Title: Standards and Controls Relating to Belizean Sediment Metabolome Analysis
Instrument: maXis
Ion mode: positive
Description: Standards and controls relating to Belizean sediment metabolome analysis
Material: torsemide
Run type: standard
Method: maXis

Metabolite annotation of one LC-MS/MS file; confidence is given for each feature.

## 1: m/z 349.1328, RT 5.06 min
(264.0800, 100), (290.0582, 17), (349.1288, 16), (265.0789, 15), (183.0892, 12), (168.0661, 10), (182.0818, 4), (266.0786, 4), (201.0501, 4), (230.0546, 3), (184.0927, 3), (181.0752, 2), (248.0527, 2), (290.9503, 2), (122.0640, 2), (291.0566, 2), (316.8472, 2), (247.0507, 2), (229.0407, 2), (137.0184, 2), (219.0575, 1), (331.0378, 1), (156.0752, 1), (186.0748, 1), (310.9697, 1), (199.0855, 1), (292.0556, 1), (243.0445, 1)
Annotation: Torasemide, C16H20N4O3S, [M+H]+, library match (level 2). SMILES Cc1cccc(Nc2ccncc2S(=O)(=O)NC(=O)NC(C)C)c1 Isomers are not excluded.
Peaks:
- 349.1288: precursor
- 290.0582: C13H12N3O3S+ (loss of C3H9N)
- 264.0800: C14H16O3S+•
- 230.0546: C11H8N3O3+ (loss of C5H13NS)
- 229.0407: C12H9N2OS+ (loss of C4H12N2O2)
- 219.0575: C11H11N2OS+ (loss of C5H10N2O2)
- 183.0892: C4H15N4O2S+ (loss of C12H6O)

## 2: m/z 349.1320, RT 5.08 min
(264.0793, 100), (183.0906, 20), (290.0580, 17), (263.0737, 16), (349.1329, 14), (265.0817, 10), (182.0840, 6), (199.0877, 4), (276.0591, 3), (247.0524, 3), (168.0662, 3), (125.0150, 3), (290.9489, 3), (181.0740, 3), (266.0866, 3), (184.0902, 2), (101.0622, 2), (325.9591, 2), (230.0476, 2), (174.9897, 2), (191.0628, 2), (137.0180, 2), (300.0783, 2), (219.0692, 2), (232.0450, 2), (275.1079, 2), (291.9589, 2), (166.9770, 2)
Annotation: [M+H]+ of C16H20N4O3S. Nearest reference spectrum Torasemide, Cc1cccc(Nc2ccncc2S(=O)(=O)NC(=O)NC(C)C)c1; the fit is partial, so an isomer is as likely.
Peaks:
- 349.1329: precursor
- 290.0580: C13H12N3O3S+ (loss of C3H9N)
- 247.0524: C12H11N2O2S+ (loss of C4H10N2O)
- 199.0877: C9H15N2OS+ (loss of C7H6N2O2)
- 182.0840: C6H16NO3S+ (loss of C10H5N3)
- 125.0150: C5H5N2S+

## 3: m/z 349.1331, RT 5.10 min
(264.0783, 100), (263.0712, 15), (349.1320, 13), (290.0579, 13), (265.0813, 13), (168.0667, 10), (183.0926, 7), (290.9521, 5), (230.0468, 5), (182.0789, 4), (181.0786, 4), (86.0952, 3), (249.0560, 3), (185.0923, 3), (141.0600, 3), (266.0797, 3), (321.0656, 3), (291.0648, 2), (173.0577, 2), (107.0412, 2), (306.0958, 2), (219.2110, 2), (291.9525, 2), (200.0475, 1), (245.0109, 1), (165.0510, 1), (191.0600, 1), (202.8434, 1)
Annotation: C16H20N4O3S, [M+H]+: Torasemide or an isomer (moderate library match). Cc1cccc(Nc2ccncc2S(=O)(=O)NC(=O)NC(C)C)c1.
Peaks:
- 349.1320: precursor
- 290.0579: C13H12N3O3S+ (loss of C3H9N)
- 264.0783: C12H14N3O2S+ (loss of C4H7NO)

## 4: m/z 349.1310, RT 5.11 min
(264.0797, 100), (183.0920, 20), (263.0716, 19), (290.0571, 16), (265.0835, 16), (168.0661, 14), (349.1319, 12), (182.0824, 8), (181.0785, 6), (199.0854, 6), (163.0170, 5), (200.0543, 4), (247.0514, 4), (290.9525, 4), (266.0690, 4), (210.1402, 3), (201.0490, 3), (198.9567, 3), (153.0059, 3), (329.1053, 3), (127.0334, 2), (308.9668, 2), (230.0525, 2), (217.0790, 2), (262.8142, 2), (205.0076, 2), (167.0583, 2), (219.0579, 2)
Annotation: Tentative: Torasemide (C16H20N4O3S, [M+H]+), Cc1cccc(Nc2ccncc2S(=O)(=O)NC(=O)NC(C)C)c1, or a close isomer.
Peaks:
- 349.1319: precursor
- 290.0571: C13H12N3O3S+ (loss of C3H9N)
- 264.0797: C14H16O3S+•
- 247.0514: C12H11N2O2S+ (loss of C4H10N2O)
- 219.0579: C11H11N2OS+ (loss of C5H10N2O2)

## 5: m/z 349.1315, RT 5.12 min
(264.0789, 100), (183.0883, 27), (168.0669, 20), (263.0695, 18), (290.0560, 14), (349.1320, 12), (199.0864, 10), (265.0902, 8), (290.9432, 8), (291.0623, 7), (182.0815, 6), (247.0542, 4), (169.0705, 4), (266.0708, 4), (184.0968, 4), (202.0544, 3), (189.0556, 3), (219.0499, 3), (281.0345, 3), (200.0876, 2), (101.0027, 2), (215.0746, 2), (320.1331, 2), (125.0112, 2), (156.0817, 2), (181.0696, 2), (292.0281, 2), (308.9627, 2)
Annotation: C16H20N4O3S, [M+H]+: Torasemide or an isomer (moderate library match). Cc1cccc(Nc2ccncc2S(=O)(=O)NC(=O)NC(C)C)c1.
Peaks:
- 349.1320: precursor
- 264.0789: C12H14N3O2S+ (loss of C4H7NO)
- 183.0883: C9H13NO3+•

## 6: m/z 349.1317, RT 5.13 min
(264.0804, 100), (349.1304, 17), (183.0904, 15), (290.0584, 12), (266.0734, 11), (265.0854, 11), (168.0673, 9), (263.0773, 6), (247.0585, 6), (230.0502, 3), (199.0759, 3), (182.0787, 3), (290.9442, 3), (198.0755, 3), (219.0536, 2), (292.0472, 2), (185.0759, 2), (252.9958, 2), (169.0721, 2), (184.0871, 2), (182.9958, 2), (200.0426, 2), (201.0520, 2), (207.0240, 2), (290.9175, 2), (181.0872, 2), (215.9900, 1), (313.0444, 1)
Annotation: Level 3: C16H20N4O3S | [M+H]+ | Torasemide or isomer | Cc1cccc(Nc2ccncc2S(=O)(=O)NC(=O)NC(C)C)c1.
Peaks:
- 349.1304: precursor
- 290.0584: C13H12N3O3S+ (loss of C3H9N)
- 266.0734: C15H12N3S+ (loss of CH9NO3)
- 264.0804: C14H16O3S+•
- 168.0673: C5H14NO3S+ (loss of C11H7N3)

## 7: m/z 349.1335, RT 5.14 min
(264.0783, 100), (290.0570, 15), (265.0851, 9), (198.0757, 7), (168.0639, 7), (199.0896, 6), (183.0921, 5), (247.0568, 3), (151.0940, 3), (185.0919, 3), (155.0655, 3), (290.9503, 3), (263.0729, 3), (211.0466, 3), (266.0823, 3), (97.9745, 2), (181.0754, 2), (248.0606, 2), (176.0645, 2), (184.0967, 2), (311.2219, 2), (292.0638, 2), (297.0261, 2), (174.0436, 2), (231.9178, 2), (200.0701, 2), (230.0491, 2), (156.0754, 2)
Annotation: C16H20N4O3S, [M+H]+: Torasemide or an isomer (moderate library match). Cc1cccc(Nc2ccncc2S(=O)(=O)NC(=O)NC(C)C)c1.
Peaks:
- 290.0570: C13H12N3O3S+ (loss of C3H9N)
- 264.0783: C12H14N3O2S+ (loss of C4H7NO)
- 168.0639: C8H10NO3+ (loss of C8H11N3S)

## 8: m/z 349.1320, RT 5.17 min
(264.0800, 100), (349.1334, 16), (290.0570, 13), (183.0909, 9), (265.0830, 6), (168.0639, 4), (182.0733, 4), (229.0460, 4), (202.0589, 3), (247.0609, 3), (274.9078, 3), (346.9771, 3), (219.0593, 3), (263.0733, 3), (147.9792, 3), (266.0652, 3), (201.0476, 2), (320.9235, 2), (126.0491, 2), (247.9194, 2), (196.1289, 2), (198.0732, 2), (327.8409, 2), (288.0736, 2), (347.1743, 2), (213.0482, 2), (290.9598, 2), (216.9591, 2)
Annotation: Level 3: C16H20N4O3S | [M+H]+ | Torasemide or isomer | Cc1cccc(Nc2ccncc2S(=O)(=O)NC(=O)NC(C)C)c1.
Peaks:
- 349.1334: precursor
- 290.0570: C13H12N3O3S+ (loss of C3H9N)
- 264.0800: C14H16O3S+•
- 201.0476: C11H9N2S+ (loss of C5H12N2O3)
- 183.0909: C12H11N2+ (loss of C4H10N2O3S)

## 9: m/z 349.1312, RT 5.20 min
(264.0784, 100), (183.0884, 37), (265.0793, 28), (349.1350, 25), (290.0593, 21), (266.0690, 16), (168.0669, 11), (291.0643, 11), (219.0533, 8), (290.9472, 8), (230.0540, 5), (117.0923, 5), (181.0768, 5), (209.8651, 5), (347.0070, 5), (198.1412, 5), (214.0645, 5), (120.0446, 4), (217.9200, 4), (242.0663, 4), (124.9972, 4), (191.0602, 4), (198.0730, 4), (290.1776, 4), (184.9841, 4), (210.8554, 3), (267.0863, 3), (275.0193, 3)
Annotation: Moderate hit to Torasemide, Cc1cccc(Nc2ccncc2S(=O)(=O)NC(=O)NC(C)C)c1; C16H20N4O3S as [M+H]+. The formula is firmer than the structure.
Peaks:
- 291.0643: C13H13N3O3S+•
- 264.0784: C12H14N3O2S+ (loss of C4H7NO)
- 230.0540: C11H8N3O3+ (loss of C5H13NS)
- 183.0884: C9H13NO3+•

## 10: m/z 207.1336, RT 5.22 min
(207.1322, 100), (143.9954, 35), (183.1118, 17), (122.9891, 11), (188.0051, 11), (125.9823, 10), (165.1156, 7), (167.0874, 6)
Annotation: No confident match or formula.

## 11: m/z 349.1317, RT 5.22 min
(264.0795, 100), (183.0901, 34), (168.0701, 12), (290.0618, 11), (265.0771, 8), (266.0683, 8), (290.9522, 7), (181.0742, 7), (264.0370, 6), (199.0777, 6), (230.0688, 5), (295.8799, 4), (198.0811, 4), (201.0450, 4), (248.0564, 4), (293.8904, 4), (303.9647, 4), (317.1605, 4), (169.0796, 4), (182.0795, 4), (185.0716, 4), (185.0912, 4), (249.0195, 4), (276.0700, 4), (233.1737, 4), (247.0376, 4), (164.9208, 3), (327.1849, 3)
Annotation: C16H20N4O3S, [M+H]+: Torasemide or an isomer (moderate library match). Cc1cccc(Nc2ccncc2S(=O)(=O)NC(=O)NC(C)C)c1.
Peaks:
- 264.0795: C14H16O3S+•
- 182.0795: C9H12NO3+ (loss of C7H9N3S)
- 168.0701: C8H12N2S+•

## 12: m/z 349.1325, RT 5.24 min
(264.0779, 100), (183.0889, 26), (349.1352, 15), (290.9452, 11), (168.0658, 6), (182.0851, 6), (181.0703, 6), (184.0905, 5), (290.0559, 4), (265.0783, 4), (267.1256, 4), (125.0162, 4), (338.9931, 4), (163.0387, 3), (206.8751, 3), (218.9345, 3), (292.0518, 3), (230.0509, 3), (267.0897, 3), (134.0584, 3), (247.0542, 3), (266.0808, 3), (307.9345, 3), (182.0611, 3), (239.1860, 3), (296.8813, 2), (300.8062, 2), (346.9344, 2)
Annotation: C16H20N4O3S, seen as [M+H]+; assigned to Torasemide, Cc1cccc(Nc2ccncc2S(=O)(=O)NC(=O)NC(C)C)c1.
Structure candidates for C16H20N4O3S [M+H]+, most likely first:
- 0.96 Torasemide, Cc1cccc(Nc2ccncc2S(=O)(=O)NC(=O)NC(C)C)c1
- 0.04 none of these
Peaks:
- 267.1256: C12H19N4OS+ (loss of C4H2O2)
- 264.0779: C12H14N3O2S+ (loss of C4H7NO)
- 183.0889: C4H15N4O2S+ (loss of C12H6O)
- 181.0703: C7H9N4O2+ (loss of C9H12OS)

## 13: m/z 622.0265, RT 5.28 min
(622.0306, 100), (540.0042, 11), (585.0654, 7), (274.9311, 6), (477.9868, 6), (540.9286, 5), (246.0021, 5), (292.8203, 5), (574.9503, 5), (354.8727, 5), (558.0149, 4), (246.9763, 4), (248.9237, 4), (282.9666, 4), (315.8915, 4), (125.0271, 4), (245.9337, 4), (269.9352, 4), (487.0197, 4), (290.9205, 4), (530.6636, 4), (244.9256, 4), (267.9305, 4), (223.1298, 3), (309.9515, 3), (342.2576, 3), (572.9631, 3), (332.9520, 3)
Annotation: Unassigned.

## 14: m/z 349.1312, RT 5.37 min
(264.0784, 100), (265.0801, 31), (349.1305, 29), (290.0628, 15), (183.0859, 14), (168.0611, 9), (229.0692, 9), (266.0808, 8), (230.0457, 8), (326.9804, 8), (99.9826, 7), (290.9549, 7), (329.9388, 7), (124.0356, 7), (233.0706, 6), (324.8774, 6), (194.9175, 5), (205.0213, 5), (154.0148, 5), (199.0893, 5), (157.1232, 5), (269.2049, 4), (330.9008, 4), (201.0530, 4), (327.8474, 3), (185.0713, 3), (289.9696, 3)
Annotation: C16H20N4O3S, seen as [M+H]+; assigned to Torasemide, Cc1cccc(Nc2ccncc2S(=O)(=O)NC(=O)NC(C)C)c1. Class: Pyridines and derivatives.
Structure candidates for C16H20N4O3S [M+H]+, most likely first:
- 1.00 Torasemide, Cc1cccc(Nc2ccncc2S(=O)(=O)NC(=O)NC(C)C)c1
- 0.00 none of these
Peaks:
- 349.1305: precursor
- 264.0784: C12H14N3O2S+ (loss of C4H7NO)
- 199.0893: C9H15N2OS+ (loss of C7H6N2O2)
- 183.0859: C7H11N4O2+ (loss of C9H10OS)

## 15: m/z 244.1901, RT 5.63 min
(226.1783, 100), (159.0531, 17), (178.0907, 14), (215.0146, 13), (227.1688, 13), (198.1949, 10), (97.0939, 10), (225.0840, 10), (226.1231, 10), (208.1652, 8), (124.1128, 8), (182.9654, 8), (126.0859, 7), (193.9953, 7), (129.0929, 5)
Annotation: Composition C13H26NO3+; not identified further.
Peaks:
- 226.1783: C13H24NO2+ (loss of H2O)

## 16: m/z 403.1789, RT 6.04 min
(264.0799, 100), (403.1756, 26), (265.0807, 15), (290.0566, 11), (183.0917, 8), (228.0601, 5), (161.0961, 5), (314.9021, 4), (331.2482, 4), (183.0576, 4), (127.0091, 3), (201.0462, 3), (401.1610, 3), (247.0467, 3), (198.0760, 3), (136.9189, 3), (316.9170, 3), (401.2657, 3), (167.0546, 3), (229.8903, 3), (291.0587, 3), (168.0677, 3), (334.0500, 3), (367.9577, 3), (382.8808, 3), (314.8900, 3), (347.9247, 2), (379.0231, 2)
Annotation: Unknown.

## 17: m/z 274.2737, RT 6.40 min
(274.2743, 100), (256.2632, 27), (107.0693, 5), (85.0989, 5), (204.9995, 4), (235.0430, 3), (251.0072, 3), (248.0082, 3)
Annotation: Not annotated.

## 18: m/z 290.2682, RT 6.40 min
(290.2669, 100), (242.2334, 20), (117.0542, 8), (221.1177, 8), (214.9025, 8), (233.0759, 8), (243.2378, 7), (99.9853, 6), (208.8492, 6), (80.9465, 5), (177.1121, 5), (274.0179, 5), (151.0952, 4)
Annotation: No confident match or formula.

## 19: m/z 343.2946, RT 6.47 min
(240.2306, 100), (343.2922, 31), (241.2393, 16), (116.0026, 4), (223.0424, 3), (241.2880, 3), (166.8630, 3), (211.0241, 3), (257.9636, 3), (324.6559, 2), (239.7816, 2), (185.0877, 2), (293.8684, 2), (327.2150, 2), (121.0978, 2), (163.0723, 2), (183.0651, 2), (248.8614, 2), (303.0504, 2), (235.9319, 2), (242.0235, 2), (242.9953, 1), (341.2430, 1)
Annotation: Composition C19H39N2O3+; not identified further. Class: Carboxylic acids and derivatives.
Peaks:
- 343.2922: precursor
- 240.2306: C15H30NO+ (loss of C4H9NO2)
